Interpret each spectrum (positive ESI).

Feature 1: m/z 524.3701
- abundant (> 20 %): 104.1068 [C5H14NO+] 184.0733 [C5H15NO4P+] 524.3707 [precursor]
- less abundant (5–20 %): 198.0890 [C6H17NO4P+] 506.3602 [C26H53NO6P+ (loss of H2O)]
- low abundance (≤ 5 %): 124.9998 258.1104 327.2898 341.3051 447.2868
Interpretation: LPC 18:0, C26H54NO7P, [M+H]+; lysophosphatidylcholine by its class-specific fragments. Observed at 9.2 min.

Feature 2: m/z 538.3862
- abundant (> 20 %): 104.1067 [C5H14NO+] 184.0733 [C5H15NO4P+] 198.0889 [C6H17NO4P+] 538.3849 [precursor]
- less abundant (5–20 %): 520.3759 [C27H55NO6P+ (loss of H2O)]
- low abundance (≤ 5 %): 124.9997 139.0154 258.1103 283.2633 [C18H35O2+] 341.3049 355.3204 461.3012
Interpretation: lysophosphatidylcholine; LPC 19:0; C27H56NO7P; [M+H]+. The spectrum gives chain length, not branching or attachment site. Observed at 9.9 min.

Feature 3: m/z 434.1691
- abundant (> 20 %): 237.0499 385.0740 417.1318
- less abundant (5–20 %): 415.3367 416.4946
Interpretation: No confident match or formula. Observed at 10.0 min.

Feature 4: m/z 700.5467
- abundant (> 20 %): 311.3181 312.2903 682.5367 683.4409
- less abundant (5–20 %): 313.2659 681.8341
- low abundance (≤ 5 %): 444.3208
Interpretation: Not annotated. Observed at 10.5 min.

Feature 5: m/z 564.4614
- abundant (> 20 %): 270.2794 [C17H36NO+] 564.4621 [precursor]
- less abundant (5–20 %): 321.2065 [C19H29O4+]
- low abundance (≤ 5 %): 221.1176 271.2827 311.2947 [C20H39O2+] 322.2100 382.2592 [C21H36NO5+] 546.4531 [C34H60NO4+ (loss of H2O)] 547.4568
Interpretation: C34H62NO5+ fits the precursor and fragments; [M+H]+ of C34H61NO5. Structure not assigned. Observed at 11.9 min.

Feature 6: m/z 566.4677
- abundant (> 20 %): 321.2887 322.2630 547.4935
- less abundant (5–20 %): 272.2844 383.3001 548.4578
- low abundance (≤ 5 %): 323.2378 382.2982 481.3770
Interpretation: No annotation. Observed at 12.5 min.

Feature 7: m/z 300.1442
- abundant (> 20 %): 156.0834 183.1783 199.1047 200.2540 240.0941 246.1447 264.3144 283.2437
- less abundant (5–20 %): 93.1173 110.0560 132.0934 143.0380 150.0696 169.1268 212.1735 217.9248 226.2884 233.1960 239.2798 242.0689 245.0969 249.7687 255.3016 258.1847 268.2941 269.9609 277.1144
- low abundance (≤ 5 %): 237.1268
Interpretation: Unassigned. Observed at 12.7 min.

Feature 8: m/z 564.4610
- abundant (> 20 %): 270.2792 [C17H36NO+] 508.3994 [C30H54NO5+ (loss of C4H8)] 564.4617 [precursor]
- low abundance (≤ 5 %): 221.1174 [C13H17O3+] 237.1489 265.1438 [C15H21O4+] 271.2825 288.2896 321.2062 [C19H29O4+] 450.3216 [C26H44NO5+] 476.3739 490.3892 507.3925 509.4019 546.4524 [C34H60NO4+ (loss of H2O)]
Interpretation: Formula C34H61NO5 ([M+H]+), rings plus double bonds: 5. No structure assigned. Observed at 13.3 min.

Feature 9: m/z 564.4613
- abundant (> 20 %): 270.2792 [C17H36NO+] 564.4620 [precursor]
- less abundant (5–20 %): 265.1439 [C15H21O4+] 508.3997 [C30H54NO5+ (loss of C4H8)]
- low abundance (≤ 5 %): 221.1175 [C13H17O3+] 266.1471 271.2825 288.2898 321.2063 509.4027 546.4528 [C34H60NO4+ (loss of H2O)] 547.4575
Interpretation: C34H62NO5+ fits the precursor and fragments; [M+H]+ of C34H61NO5. Structure not assigned. Observed at 13.7 min.

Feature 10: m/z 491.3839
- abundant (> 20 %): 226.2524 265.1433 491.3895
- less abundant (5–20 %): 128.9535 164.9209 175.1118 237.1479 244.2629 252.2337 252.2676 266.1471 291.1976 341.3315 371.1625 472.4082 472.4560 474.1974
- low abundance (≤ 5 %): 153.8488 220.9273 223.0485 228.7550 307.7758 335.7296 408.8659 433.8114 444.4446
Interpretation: Not annotated. Observed at 14.1 min.

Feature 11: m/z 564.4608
- abundant (> 20 %): 270.2791 [C17H36NO+] 564.4617 [precursor]
- less abundant (5–20 %): 508.3993 [C30H54NO5+ (loss of C4H8)]
- low abundance (≤ 5 %): 165.0546 221.1173 [C13H17O3+] 237.1486 265.1436 [C15H21O4+] 288.2895 450.3215 [C26H44NO5+] 476.3734 507.3919 536.4669 546.4524 [C34H60NO4+ (loss of H2O)]
Interpretation: Formula C34H61NO5 ([M+H]+), rings plus double bonds: 5. No structure assigned. Observed at 14.1 min.

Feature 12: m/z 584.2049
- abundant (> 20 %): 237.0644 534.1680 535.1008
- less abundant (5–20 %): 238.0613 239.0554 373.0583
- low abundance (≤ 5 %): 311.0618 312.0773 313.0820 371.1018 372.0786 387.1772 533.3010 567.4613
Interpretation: Unassigned. Observed at 14.3 min.

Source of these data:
Source: Homo sapiens
Preparation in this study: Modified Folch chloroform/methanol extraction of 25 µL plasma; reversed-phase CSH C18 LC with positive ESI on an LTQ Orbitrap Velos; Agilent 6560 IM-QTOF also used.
This injection: material: plasma; method: LC-MS positive mode, Orbitrap Velos, CSH column; extract: modified Folch chloroform/methanol
Title: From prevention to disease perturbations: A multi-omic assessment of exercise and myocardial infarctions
